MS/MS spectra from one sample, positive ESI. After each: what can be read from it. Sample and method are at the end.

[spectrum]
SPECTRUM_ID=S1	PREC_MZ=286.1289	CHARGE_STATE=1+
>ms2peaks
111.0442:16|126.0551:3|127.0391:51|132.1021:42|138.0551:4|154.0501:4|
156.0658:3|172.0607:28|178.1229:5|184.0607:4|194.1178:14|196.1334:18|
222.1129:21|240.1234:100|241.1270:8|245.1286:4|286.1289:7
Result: Ion formula C13H20NO6+; adduct and structure open. Confidence 1.00. Elutes at 3.5 min.

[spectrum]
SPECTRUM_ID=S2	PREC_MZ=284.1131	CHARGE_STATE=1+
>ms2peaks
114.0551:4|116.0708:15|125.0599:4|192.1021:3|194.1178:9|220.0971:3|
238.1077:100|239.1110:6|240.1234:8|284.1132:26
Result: Ion formula C13H18NO6+; adduct and structure open. Confidence 0.99. Elutes at 3.9 min.

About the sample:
Organism or sample type: Bradyrhizobium sp. CF659
Mass spectrometer: Q Exactive
Method: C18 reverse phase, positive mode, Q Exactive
Medium: R2A
Material: culture supernatant
Extract: methanol-water (1:1)
Strain: Bradyrhizobium sp. CF659
Data set: Populus trees 153 microbial isolates
